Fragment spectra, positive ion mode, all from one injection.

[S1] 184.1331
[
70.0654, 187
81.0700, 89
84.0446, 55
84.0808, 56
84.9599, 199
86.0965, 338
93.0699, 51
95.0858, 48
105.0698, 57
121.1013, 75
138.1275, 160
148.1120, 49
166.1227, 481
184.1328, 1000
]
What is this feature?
Ion formula C10H18NO2+; adduct and structure open. (p = 0.99). Retention time: 2.2 min.
Annotated peaks: m/z 184.1328 C10H18NO2+ (precursor); m/z 166.1227 C10H16NO+ (H2O lost); m/z 148.1120 C10H14N+ (2 H2O lost); m/z 138.1275 C9H16N+ (CH2O2 lost); m/z 121.1013 C9H13+ (CH5NO2 lost); m/z 105.0698 C8H9+ (C2H9NO2 lost); m/z 95.0858 C7H11+ (C3H7NO2 lost); m/z 93.0699 C7H9+ (C3H9NO2 lost); m/z 86.0965 C5H12N+ (C5H6O2 lost); m/z 84.0808 C5H10N+; m/z 84.0446 C4H6NO+; m/z 81.0700 C6H9+; m/z 70.0654 C4H8N+

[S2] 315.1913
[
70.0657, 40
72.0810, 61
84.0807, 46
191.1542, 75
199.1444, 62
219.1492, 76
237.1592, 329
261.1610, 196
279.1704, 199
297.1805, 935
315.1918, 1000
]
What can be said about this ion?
Ion formula C15H27N2O5+; adduct and structure open. (p = 0.99). Retention time: 1.8 min.
Annotated peaks: m/z 315.1918 C15H27N2O5+ (precursor); m/z 297.1805 C15H25N2O4+ (H2O lost); m/z 279.1704 C15H23N2O3+ (2 H2O lost); m/z 237.1592 C13H21N2O2+ (C2H6O3 lost); m/z 219.1492 C13H19N2O+ (C2H8O4 lost); m/z 199.1444 C10H19N2O2+; m/z 191.1542 C12H19N2+; m/z 84.0807 C5H10N+; m/z 72.0810 C4H10N+; m/z 70.0657 C4H8N+

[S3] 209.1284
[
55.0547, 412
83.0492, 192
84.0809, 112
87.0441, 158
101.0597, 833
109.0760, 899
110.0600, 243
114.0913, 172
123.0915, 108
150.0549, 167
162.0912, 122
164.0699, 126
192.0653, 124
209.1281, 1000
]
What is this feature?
Best ion formula, uncertain: C11H17N2O2+. (p = 0.84). Retention time: 0.4 min.
Annotated peaks: m/z 209.1281 C11H17N2O2+ (precursor); m/z 164.0699 C9H10NO2+ (C2H7N lost); m/z 162.0912 C10H12NO+ (CH5NO lost); m/z 150.0549 C8H8NO2+ (C3H9N lost); m/z 123.0915 C7H11N2+ (C4H6O2 lost); m/z 114.0913 C6H12NO+ (C5H5NO lost); m/z 110.0600 C6H8NO+ (C5H9NO lost); m/z 109.0760 C6H9N2+; m/z 101.0597 C5H9O2+; m/z 87.0441 C4H7O2+; m/z 84.0809 C5H10N+; m/z 83.0492 C5H7O+; m/z 55.0547 C4H7+

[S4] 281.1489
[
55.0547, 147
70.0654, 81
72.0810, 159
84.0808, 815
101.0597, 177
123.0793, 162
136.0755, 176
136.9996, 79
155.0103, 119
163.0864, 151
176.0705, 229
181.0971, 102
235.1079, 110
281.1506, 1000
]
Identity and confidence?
Best ion formula, uncertain: C14H21N2O4+. (p = 0.59). Retention time: 0.6 min.
Chance of each structure for C14H20N2O4 [M+H]+: 2-(5-aminopentanoylamino)-3-(4-hydroxyphenyl)propanoic acid, NCCCCC(=O)NC(Cc1ccc(O)cc1)C(=O)O 0.21; Val-Tyr, CC(C)C(N)C(=O)NC(Cc1ccc(O)cc1)C(=O)O 0.15; other 0.64
Annotated peaks: m/z 281.1506 C14H21N2O4+ (precursor); m/z 235.1079 C12H15N2O3+ (C2H6O lost); m/z 181.0971 C9H13N2O2+; m/z 176.0705 C10H10NO2+; m/z 163.0864 C9H11N2O+; m/z 136.0755 C8H10NO+; m/z 101.0597 C5H9O2+; m/z 84.0808 C5H10N+; m/z 72.0810 C4H10N+; m/z 70.0654 C4H8N+; m/z 55.0547 C4H7+

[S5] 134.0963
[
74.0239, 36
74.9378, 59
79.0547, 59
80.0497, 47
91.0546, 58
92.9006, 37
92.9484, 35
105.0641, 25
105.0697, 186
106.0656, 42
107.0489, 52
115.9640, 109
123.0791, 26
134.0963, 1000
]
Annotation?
Ion formula C9H12N+; adduct and structure open. May be an in-source fragment. (p = 0.97). Retention time: 1.9 min.
Annotated peaks: m/z 134.0963 C9H12N+ (precursor); m/z 106.0656 C7H8N+ (C2H4 lost); m/z 105.0697 C8H9+ (CH3N lost); m/z 91.0546 C7H7+ (C2H5N lost); m/z 80.0497 C5H6N+ (C4H6 lost); m/z 79.0547 C6H7+ (C3H5N lost)

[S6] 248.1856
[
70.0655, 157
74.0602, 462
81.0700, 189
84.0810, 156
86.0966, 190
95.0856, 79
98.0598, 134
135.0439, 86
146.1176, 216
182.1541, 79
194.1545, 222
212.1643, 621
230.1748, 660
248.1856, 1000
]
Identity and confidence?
C12H26NO4+; most likely C12H25NO4 as [M+H]+. No structure assigned. (p = 0.83). Retention time: 2.2 min.
Annotated peaks: m/z 248.1856 C12H26NO4+ (precursor); m/z 230.1748 C12H24NO3+ (H2O lost); m/z 212.1643 C12H22NO2+ (2 H2O lost); m/z 194.1545 C12H20NO+ (3 H2O lost); m/z 182.1541 C11H20NO+ (CH6O3 lost); m/z 146.1176 C7H16NO2+; m/z 98.0598 C5H8NO+; m/z 95.0856 C7H11+; m/z 86.0966 C5H12N+; m/z 84.0810 C5H10N+; m/z 81.0700 C6H9+; m/z 74.0602 C3H8NO+; m/z 70.0655 C4H8N+

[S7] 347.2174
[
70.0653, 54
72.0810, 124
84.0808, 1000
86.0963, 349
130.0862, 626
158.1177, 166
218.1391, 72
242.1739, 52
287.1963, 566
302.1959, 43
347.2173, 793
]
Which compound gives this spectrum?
C16H31N2O6+; most likely C16H30N2O6 as [M+H]+. No structure assigned. (p = 0.72). Retention time: 0.6 min.
Annotated peaks: m/z 347.2173 C16H31N2O6+ (precursor); m/z 302.1959 C15H28NO5+ (CH3NO lost); m/z 287.1963 C14H27N2O4+ (C2H4O2 lost); m/z 242.1739 C13H24NO3+; m/z 218.1391 C10H20NO4+; m/z 158.1177 C8H16NO2+; m/z 130.0862 C6H12NO2+; m/z 86.0963 C5H12N+; m/z 84.0808 C5H10N+; m/z 72.0810 C4H10N+; m/z 70.0653 C4H8N+

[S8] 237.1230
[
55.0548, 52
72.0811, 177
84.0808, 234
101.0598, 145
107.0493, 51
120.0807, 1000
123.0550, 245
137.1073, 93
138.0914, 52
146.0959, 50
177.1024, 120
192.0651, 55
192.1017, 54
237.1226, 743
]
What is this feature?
C12H17N2O3+; most likely C12H16N2O3 as [M+H]+. No structure assigned. (p = 0.72). Retention time: 0.6 min.
Annotated peaks: m/z 237.1226 C12H17N2O3+ (precursor); m/z 192.1017 C11H14NO2+ (CH3NO lost); m/z 192.0651 C10H10NO3+ (C2H7N lost); m/z 177.1024 C10H13N2O+ (C2H4O2 lost); m/z 146.0959 C10H12N+ (C2H5NO3 lost); m/z 138.0914 C8H12NO+ (C4H5NO2 lost); m/z 137.1073 C8H13N2+; m/z 123.0550 C6H7N2O+; m/z 120.0807 C8H10N+; m/z 107.0493 C7H7O+; m/z 101.0598 C5H9O2+; m/z 84.0808 C5H10N+; m/z 72.0811 C4H10N+; m/z 55.0548 C4H7+

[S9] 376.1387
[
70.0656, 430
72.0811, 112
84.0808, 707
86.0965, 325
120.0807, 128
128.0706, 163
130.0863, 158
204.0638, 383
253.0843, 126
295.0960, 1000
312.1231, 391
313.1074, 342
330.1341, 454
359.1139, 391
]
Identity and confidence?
Ion formula C19H22NO7+; adduct and structure open. (p = 0.99). Retention time: 2.4 min.
Annotated peaks: m/z 330.1341 C18H20NO5+ (CH2O2 lost); m/z 313.1074 C18H17O5+ (CH5NO2 lost); m/z 312.1231 C18H18NO4+ (CH2O2 + H2O lost); m/z 295.0960 C18H15O4+ (CH7NO3 lost); m/z 130.0863 C6H12NO2+; m/z 128.0706 C6H10NO2+; m/z 120.0807 C8H10N+; m/z 86.0965 C5H12N+; m/z 84.0808 C5H10N+; m/z 72.0811 C4H10N+; m/z 70.0656 C4H8N+

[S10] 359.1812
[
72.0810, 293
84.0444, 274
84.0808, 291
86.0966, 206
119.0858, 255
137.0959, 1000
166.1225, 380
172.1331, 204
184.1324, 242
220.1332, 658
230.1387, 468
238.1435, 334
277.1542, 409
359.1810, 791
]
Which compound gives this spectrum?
Best ion formula, uncertain: C16H27N2O7+. (p = 0.74). Retention time: 2.3 min.
Annotated peaks: m/z 359.1810 C16H27N2O7+ (precursor); m/z 277.1542 C15H21N2O3+ (CH6O4 lost); m/z 238.1435 C13H20NO3+; m/z 230.1387 C11H20NO4+; m/z 220.1332 C13H18NO2+; m/z 184.1324 C10H18NO2+; m/z 172.1331 C9H18NO2+; m/z 166.1225 C10H16NO+; m/z 137.0959 C9H13O+; m/z 119.0858 C9H11+; m/z 86.0966 C5H12N+; m/z 84.0808 C5H10N+; m/z 84.0444 C4H6NO+; m/z 72.0810 C4H10N+

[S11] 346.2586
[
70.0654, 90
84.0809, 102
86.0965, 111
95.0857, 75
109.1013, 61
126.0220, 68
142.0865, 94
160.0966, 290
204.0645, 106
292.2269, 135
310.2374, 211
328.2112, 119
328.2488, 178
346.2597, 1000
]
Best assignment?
C18H36NO5+; most likely C18H35NO5 as [M+H]+. No structure assigned. (p = 0.73). Retention time: 2.8 min.
Chance of each structure for C18H35NO5 [M+H]+: CC1NC(CCC(O)CCCCCCC(O)CC(=O)O)CCC1O 0.06; Broussonetine C, O=C(CCCO)CCCCCCCCCC1NC(CO)C(O)C1O 0.04; other 0.90
Annotated peaks: m/z 346.2597 C18H36NO5+ (precursor); m/z 328.2488 C18H34NO4+ (H2O lost); m/z 310.2374 C18H32NO3+ (2 H2O lost); m/z 292.2269 C18H30NO2+ (3 H2O lost); m/z 160.0966 C7H14NO3+; m/z 142.0865 C7H12NO2+; m/z 109.1013 C8H13+; m/z 95.0857 C7H11+; m/z 86.0965 C5H12N+; m/z 84.0809 C5H10N+; m/z 70.0654 C4H8N+

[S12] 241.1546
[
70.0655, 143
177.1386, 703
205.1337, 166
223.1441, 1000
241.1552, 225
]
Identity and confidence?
Ion formula C12H21N2O3+; adduct and structure open. (p = 0.99). Retention time: 1.8 min.
Annotated peaks: m/z 241.1552 C12H21N2O3+ (precursor); m/z 223.1441 C12H19N2O2+ (H2O lost); m/z 205.1337 C12H17N2O+ (2 H2O lost); m/z 177.1386 C11H17N2+ (CH2O2 + H2O lost); m/z 70.0655 C4H8N+

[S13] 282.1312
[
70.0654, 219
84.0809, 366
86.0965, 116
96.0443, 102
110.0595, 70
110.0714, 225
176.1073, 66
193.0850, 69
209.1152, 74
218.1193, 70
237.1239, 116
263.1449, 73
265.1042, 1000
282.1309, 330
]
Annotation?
C12H21NNaO5+; most likely C12H21NO5 as [M+Na]+. No structure assigned. This ion alone may not settle the call. (p = 0.90). Retention time: 2.2 min.
Annotated peaks: m/z 282.1309 C12H21NNaO5+ (precursor); m/z 265.1042 C12H18NaO5+ (NH3 lost); m/z 209.1152 C10H18NaO3+ (C2H3NO2 lost); m/z 193.0850 C11H13O3+ (CH8NNaO2 lost); m/z 176.1073 C11H14NO+; m/z 110.0595 C6H8NO+; m/z 96.0443 C5H6NO+; m/z 86.0965 C5H12N+; m/z 84.0809 C5H10N+; m/z 70.0654 C4H8N+

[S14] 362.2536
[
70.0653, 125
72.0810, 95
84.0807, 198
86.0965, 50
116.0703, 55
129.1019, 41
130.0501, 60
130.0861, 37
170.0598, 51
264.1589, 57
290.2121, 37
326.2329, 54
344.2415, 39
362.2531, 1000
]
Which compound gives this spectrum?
Level 4: C18H35NO6 | [M+H]+. Retention time: 2.4 min.
Annotated peaks: m/z 362.2531 C18H36NO6+ (precursor); m/z 344.2415 C18H34NO5+ (H2O lost); m/z 326.2329 C18H32NO4+ (2 H2O lost); m/z 290.2121 C18H28NO2+ (H8O4 lost); m/z 264.1589 C15H22NO3+ (C3H14O3 lost); m/z 130.0861 C6H12NO2+; m/z 130.0501 C5H8NO3+; m/z 116.0703 C5H10NO2+; m/z 86.0965 C5H12N+; m/z 84.0807 C5H10N+; m/z 72.0810 C4H10N+; m/z 70.0653 C4H8N+

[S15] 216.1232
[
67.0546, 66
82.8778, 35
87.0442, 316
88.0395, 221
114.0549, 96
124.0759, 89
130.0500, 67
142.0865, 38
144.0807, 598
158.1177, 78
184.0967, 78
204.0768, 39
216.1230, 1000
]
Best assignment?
Ion formula C10H18NO4+; adduct and structure open. Likely class: Carboxylic acids and derivatives. (p = 0.97). Retention time: 1.7 min.
Annotated peaks: m/z 216.1230 C10H18NO4+ (precursor); m/z 184.0967 C9H14NO3+ (CH4O lost); m/z 158.1177 C8H16NO2+ (C2H2O2 lost); m/z 144.0807 C10H10N+ (H8O4 lost); m/z 142.0865 C7H12NO2+ (C3H6O2 lost); m/z 130.0500 C5H8NO3+ (C5H10O lost); m/z 124.0759 C7H10NO+ (C3H8O3 lost); m/z 114.0549 C5H8NO2+; m/z 88.0395 C3H6NO2+; m/z 87.0442 C4H7O2+; m/z 67.0546 C5H7+

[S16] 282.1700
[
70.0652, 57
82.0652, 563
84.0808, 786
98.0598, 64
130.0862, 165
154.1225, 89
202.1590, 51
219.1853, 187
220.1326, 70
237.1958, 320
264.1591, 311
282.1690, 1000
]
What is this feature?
Ion formula C15H24NO4+; adduct and structure open. (p = 0.99). Retention time: 2.6 min.
Annotated peaks: m/z 282.1690 C15H24NO4+ (precursor); m/z 264.1591 C15H22NO3+ (H2O lost); m/z 220.1326 C13H18NO2+ (C2H6O2 lost); m/z 202.1590 C14H20N+ (CH4O4 lost); m/z 154.1225 C9H16NO+; m/z 130.0862 C6H12NO2+; m/z 98.0598 C5H8NO+; m/z 84.0808 C5H10N+; m/z 82.0652 C5H8N+; m/z 70.0652 C4H8N+

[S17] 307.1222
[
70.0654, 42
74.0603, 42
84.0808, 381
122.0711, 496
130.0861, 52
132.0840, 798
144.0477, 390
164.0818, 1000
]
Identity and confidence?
C14H19N4O2S+; most likely C14H19N4O2S as [M]+. No structure assigned. (p = 0.98). Retention time: 0.4 min.
Chance of each structure for C14H19N4O2S [M]+: CC(=O)OCCc1sc[n+](Cc2cnc(C)nc2N)c1C 0.23; CC(=O)Nc1nc(C)ncc1C[n+]1csc(CCO)c1C (in silico) 0.13; CC(=O)Nc1ccc(C[n+]2csc(CCO)c2C)c(N)n1 0.04; other 0.60
Annotated peaks: m/z 164.0818 C8H10N3O+; m/z 144.0477 C6H10NOS+; m/z 132.0840 C6H14NS+; m/z 130.0861 C6H12NO2+; m/z 122.0711 C6H8N3+; m/z 84.0808 C5H10N+; m/z 74.0603 C3H8NO+; m/z 70.0654 C4H8N+

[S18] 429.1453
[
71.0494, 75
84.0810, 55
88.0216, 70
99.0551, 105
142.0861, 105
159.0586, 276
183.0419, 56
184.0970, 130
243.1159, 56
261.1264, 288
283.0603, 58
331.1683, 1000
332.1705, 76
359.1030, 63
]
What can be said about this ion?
C15H30N2O8PS+; most likely C15H29N2O8PS as [M+H]+. No structure assigned. Likely class: Carboxylic acids and derivatives. (p = 0.96). Retention time: 2.9 min.
Chance of each structure for C15H29N2O8PS [M+H]+: butanoyl-4'-phosphopantetheine, CCCC(=O)SCCNC(=O)CCNC(=O)C(O)C(C)(C)COP(=O)(O)O 0.48; other 0.52
Annotated peaks: m/z 359.1030 C11H24N2O7PS+ (C4H6O lost); m/z 331.1683 C15H27N2O4S+ (H3PO4 lost); m/z 261.1264 C11H21N2O3S+; m/z 243.1159 C11H19N2O2S+; m/z 184.0970 C9H14NO3+; m/z 183.0419 C5H12O5P+; m/z 159.0586 C6H11N2OS+; m/z 142.0861 C7H12NO2+; m/z 99.0551 C4H7N2O+; m/z 88.0216 C3H6NS+; m/z 84.0810 C5H10N+; m/z 71.0494 C4H7O+

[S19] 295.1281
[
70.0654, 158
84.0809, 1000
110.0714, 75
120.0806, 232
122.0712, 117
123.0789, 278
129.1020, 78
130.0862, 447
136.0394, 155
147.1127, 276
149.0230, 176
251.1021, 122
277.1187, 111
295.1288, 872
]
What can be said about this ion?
C14H19N2O5+; most likely C14H18N2O5 as [M+H]+. No structure assigned. (p = 0.75). Retention time: 0.5 min.
Annotated peaks: m/z 295.1288 C14H19N2O5+ (precursor); m/z 277.1187 C14H17N2O4+ (H2O lost); m/z 251.1021 C12H15N2O4+ (C2H4O lost); m/z 149.0230 C8H5O3+; m/z 147.1127 C6H15N2O2+; m/z 136.0394 C7H6NO2+; m/z 130.0862 C6H12NO2+; m/z 129.1020 C6H13N2O+; m/z 120.0806 C8H10N+; m/z 84.0809 C5H10N+; m/z 70.0654 C4H8N+

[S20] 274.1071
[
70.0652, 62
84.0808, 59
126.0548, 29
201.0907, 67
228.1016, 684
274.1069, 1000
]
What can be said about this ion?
Ion formula C15H16NO4+; adduct and structure open. (p = 0.99). Retention time: 2.6 min.
Chance of each structure for C15H15NO4 [M+H]+: 2-[(1,4-dioxonaphthalen-2-yl)amino]-3-methylbutanoic acid, CC(C)C(NC1=CC(=O)c2ccccc2C1=O)C(=O)O 0.08; Cc1cc(O)cc(=O)n1C(Cc1ccccc1)C(=O)O 0.04; other 0.88
Annotated peaks: m/z 274.1069 C15H16NO4+ (precursor); m/z 228.1016 C14H14NO2+ (CH2O2 lost); m/z 201.0907 C13H13O2+ (C2H3NO2 lost); m/z 126.0548 C6H8NO2+; m/z 84.0808 C5H10N+; m/z 70.0652 C4H8N+

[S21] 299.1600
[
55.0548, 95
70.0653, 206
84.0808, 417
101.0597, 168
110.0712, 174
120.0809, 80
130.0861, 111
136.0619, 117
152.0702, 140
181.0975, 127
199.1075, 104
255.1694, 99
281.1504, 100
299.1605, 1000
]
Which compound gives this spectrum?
Ion formula C14H23N2O5+; adduct and structure open. (p = 0.97). Retention time: 0.5 min.
Annotated peaks: m/z 299.1605 C14H23N2O5+ (precursor); m/z 281.1504 C14H21N2O4+ (H2O lost); m/z 255.1694 C13H23N2O3+ (CO2 lost); m/z 199.1075 C9H15N2O3+; m/z 181.0975 C9H13N2O2+; m/z 152.0702 C8H10NO2+; m/z 130.0861 C6H12NO2+; m/z 120.0809 C8H10N+; m/z 101.0597 C5H9O2+; m/z 84.0808 C5H10N+; m/z 70.0653 C4H8N+; m/z 55.0548 C4H7+

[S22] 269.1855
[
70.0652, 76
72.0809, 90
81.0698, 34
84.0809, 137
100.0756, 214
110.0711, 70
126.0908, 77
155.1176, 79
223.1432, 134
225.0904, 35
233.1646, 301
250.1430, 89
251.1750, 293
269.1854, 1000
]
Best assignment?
Best ion formula, uncertain: C14H25N2O3+. (p = 0.68). Retention time: 2.5 min.
Annotated peaks: m/z 269.1854 C14H25N2O3+ (precursor); m/z 251.1750 C14H23N2O2+ (H2O lost); m/z 233.1646 C14H21N2O+ (2 H2O lost); m/z 223.1432 C12H19N2O2+ (C2H6O lost); m/z 155.1176 C8H15N2O+; m/z 126.0908 C7H12NO+; m/z 100.0756 C5H10NO+; m/z 84.0809 C5H10N+; m/z 81.0698 C6H9+; m/z 72.0809 C4H10N+; m/z 70.0652 C4H8N+

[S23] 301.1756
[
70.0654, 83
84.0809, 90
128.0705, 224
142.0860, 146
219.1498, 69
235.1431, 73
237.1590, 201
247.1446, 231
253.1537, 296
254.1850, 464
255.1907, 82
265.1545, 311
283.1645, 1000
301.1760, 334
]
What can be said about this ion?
Ion formula C14H25N2O5+; adduct and structure open. (p = 0.99). Retention time: 1.1 min.
Annotated peaks: m/z 301.1760 C14H25N2O5+ (precursor); m/z 283.1645 C14H23N2O4+ (H2O lost); m/z 265.1545 C14H21N2O3+ (2 H2O lost); m/z 253.1537 C13H21N2O3+ (CH4O2 lost); m/z 247.1446 C14H19N2O2+ (3 H2O lost); m/z 237.1590 C13H21N2O2+ (CH2O2 + H2O lost); m/z 235.1431 C13H19N2O2+ (CH6O3 lost); m/z 219.1498 C13H19N2O+ (CH6O4 lost); m/z 142.0860 C7H12NO2+; m/z 128.0705 C6H10NO2+; m/z 84.0809 C5H10N+; m/z 70.0654 C4H8N+

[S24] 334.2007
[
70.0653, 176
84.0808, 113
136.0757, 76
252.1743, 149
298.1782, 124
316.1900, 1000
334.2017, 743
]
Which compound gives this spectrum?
C19H28NO4+; most likely C19H27NO4 as [M+H]+. No structure assigned. (p = 0.94). Retention time: 2.3 min.
Chance of each structure for C19H27NO4 [M+H]+: Drotebanol, COc1ccc2c(c1OC)C13CCN(C)C(C2)C1(O)CCC(O)C3 0.46; other 0.54
Annotated peaks: m/z 334.2017 C19H28NO4+ (precursor); m/z 316.1900 C19H26NO3+ (H2O lost); m/z 252.1743 C18H22N+ (CH6O4 lost); m/z 136.0757 C8H10NO+; m/z 84.0808 C5H10N+; m/z 70.0653 C4H8N+

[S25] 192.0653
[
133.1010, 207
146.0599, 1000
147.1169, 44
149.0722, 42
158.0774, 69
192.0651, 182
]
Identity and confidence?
C10H10NO3+; most likely C10H9NO3 as [M+H]+. No structure assigned. (p = 0.97). Retention time: 2.6 min.
Chance of each structure for C10H9NO3 [M+H]+: 5-hydroxyindole-3-acetic acid, O=C(O)Cc1c[nH]c2ccc(O)cc12 0.37; (2-oxo-2,3-dihydro-1H-indol-3-yl)acetic acid, O=C(O)CC1C(O)=Nc2ccccc21 0.12; other 0.51
Annotated peaks: m/z 192.0651 C10H10NO3+ (precursor); m/z 146.0599 C9H8NO+ (CH2O2 lost)

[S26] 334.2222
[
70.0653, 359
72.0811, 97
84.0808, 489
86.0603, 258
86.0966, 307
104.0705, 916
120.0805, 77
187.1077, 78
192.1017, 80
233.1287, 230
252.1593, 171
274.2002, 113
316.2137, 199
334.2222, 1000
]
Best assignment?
Best ion formula, uncertain: C16H32NO6+. This ion alone may not settle the call. (p = 0.74). Retention time: 2.5 min.
Annotated peaks: m/z 334.2222 C16H32NO6+ (precursor); m/z 274.2002 C14H28NO4+ (C2H4O2 lost); m/z 252.1593 C14H22NO3+ (C2H10O3 lost); m/z 120.0805 C8H10N+; m/z 104.0705 C4H10NO2+; m/z 86.0966 C5H12N+; m/z 86.0603 C4H8NO+; m/z 84.0808 C5H10N+; m/z 72.0811 C4H10N+; m/z 70.0653 C4H8N+

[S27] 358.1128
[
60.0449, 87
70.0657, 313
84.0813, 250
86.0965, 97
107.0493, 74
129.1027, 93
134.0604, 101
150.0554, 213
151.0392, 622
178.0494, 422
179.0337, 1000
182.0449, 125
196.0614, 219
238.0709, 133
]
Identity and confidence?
Ion formula C15H20NO9+; adduct and structure open. Likely class: Carboxylic acids and derivatives. (p = 1.00). Retention time: 0.9 min.
Annotated peaks: m/z 238.0709 C11H12NO5+; m/z 182.0449 C8H8NO4+; m/z 179.0337 C9H7O4+; m/z 178.0494 C9H8NO3+; m/z 151.0392 C8H7O3+; m/z 150.0554 C8H8NO2+; m/z 134.0604 C8H8NO+; m/z 107.0493 C7H7O+; m/z 86.0965 C5H12N+; m/z 84.0813 C5H10N+; m/z 70.0657 C4H8N+; m/z 60.0449 C2H6NO+

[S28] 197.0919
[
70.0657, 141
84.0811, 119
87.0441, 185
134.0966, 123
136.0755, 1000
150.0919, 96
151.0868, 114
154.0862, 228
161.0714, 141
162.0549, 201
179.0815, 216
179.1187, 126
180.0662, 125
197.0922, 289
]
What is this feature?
Ion formula C9H13N2O3+; adduct and structure open. (p = 1.00). Retention time: 0.9 min.
Annotated peaks: m/z 197.0922 C9H13N2O3+ (precursor); m/z 180.0662 C9H10NO3+ (NH3 lost); m/z 179.0815 C9H11N2O2+ (H2O lost); m/z 162.0549 C9H8NO2+ (H2O + NH3 lost); m/z 161.0714 C9H9N2O+ (2 H2O lost); m/z 154.0862 C8H12NO2+ (HNCO lost); m/z 151.0868 C8H11N2O+ (CH2O2 lost); m/z 136.0755 C8H10NO+ (CH3NO2 lost); m/z 87.0441 C4H7O2+; m/z 84.0811 C5H10N+; m/z 70.0657 C4H8N+

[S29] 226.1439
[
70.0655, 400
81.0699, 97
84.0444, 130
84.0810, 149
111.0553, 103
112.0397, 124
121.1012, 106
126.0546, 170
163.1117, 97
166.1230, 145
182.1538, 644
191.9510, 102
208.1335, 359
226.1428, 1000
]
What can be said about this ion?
Ion formula C12H20NO3+; adduct and structure open. (p = 0.99). Retention time: 2.2 min.
Annotated peaks: m/z 226.1428 C12H20NO3+ (precursor); m/z 208.1335 C12H18NO2+ (H2O lost); m/z 182.1538 C11H20NO+ (CO2 lost); m/z 166.1230 C10H16NO+ (C2H4O2 lost); m/z 163.1117 C11H15O+ (CH5NO2 lost); m/z 126.0546 C6H8NO2+; m/z 121.1012 C9H13+; m/z 112.0397 C5H6NO2+; m/z 84.0810 C5H10N+; m/z 84.0444 C4H6NO+; m/z 81.0699 C6H9+; m/z 70.0655 C4H8N+

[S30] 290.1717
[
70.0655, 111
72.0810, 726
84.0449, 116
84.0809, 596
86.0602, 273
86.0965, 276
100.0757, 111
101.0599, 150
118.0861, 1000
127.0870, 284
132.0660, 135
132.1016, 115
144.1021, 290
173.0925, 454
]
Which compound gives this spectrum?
C12H24N3O5+; most likely C12H23N3O5 as [M+H]+. No structure assigned. (p = 0.90). Retention time: 0.7 min.
Annotated peaks: m/z 173.0925 C7H13N2O3+; m/z 144.1021 C7H14NO2+; m/z 132.1016 C6H14NO2+; m/z 132.0660 C5H10NO3+; m/z 127.0870 C6H11N2O+; m/z 118.0861 C5H12NO2+; m/z 101.0599 C5H9O2+; m/z 100.0757 C5H10NO+; m/z 86.0965 C5H12N+; m/z 86.0602 C4H8NO+; m/z 84.0809 C5H10N+; m/z 84.0449 C4H6NO+; m/z 72.0810 C4H10N+; m/z 70.0655 C4H8N+

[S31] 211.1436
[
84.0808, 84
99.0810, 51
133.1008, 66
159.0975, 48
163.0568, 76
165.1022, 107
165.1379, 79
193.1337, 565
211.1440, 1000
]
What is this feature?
C11H19N2O2+; most likely C11H18N2O2 as [M+H]+. No structure assigned. (p = 0.80). Retention time: 1.7 min.
Annotated peaks: m/z 211.1440 C11H19N2O2+ (precursor); m/z 193.1337 C11H17N2O+ (H2O lost); m/z 165.1379 C10H17N2+ (CH2O2 lost); m/z 165.1022 C9H13N2O+ (C2H6O lost); m/z 133.1008 C10H13+ (CH6N2O2 lost); m/z 99.0810 C6H11O+; m/z 84.0808 C5H10N+

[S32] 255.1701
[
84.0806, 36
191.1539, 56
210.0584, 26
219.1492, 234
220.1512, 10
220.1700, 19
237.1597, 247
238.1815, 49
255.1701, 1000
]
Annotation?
C13H23N2O3+; most likely C13H22N2O3 as [M+H]+. No structure assigned. (p = 0.70). Retention time: 2.2 min.
Chance of each structure for C13H22N2O3 [M+H]+: O=C(O)CCCCCCCCC(O)c1cnc[nH]1 (in silico) 0.11; other 0.89
Annotated peaks: m/z 255.1701 C13H23N2O3+ (precursor); m/z 237.1597 C13H21N2O2+ (H2O lost); m/z 219.1492 C13H19N2O+ (2 H2O lost); m/z 191.1539 C12H19N2+ (CH2O2 + H2O lost); m/z 84.0806 C5H10N+

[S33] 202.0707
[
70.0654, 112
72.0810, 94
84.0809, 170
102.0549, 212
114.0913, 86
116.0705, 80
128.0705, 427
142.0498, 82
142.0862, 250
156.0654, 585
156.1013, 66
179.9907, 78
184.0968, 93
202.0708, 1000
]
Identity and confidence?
Ion formula C8H12NO5+; adduct and structure open. Likely class: Carboxylic acids and derivatives. (p = 0.99). Retention time: 0.3 min.
Annotated peaks: m/z 202.0708 C8H12NO5+ (precursor); m/z 156.0654 C7H10NO3+ (CH2O2 lost); m/z 142.0498 C6H8NO3+ (C2H4O2 lost); m/z 128.0705 C6H10NO2+ (C2H2O3 lost); m/z 116.0705 C5H10NO2+ (C3H2O3 lost); m/z 114.0913 C6H12NO+ (C2O4 lost); m/z 102.0549 C4H8NO2+; m/z 84.0809 C5H10N+; m/z 72.0810 C4H10N+; m/z 70.0654 C4H8N+

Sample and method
Organism: Mus musculus
Instrument: Q Exactive
Study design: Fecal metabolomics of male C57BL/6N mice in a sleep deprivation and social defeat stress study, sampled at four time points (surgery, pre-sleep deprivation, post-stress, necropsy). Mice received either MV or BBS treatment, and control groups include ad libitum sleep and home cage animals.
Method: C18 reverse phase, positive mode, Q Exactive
Latitude and longitude as deposited: 42.06 N, 87.67 W
Strain: C57BL/6N
Extract: methanol-water (1:1)
Treatment: MV
Material: stool
Sleep: sleep deprivation
Time: surgery
Project: ONR Primary - Stool
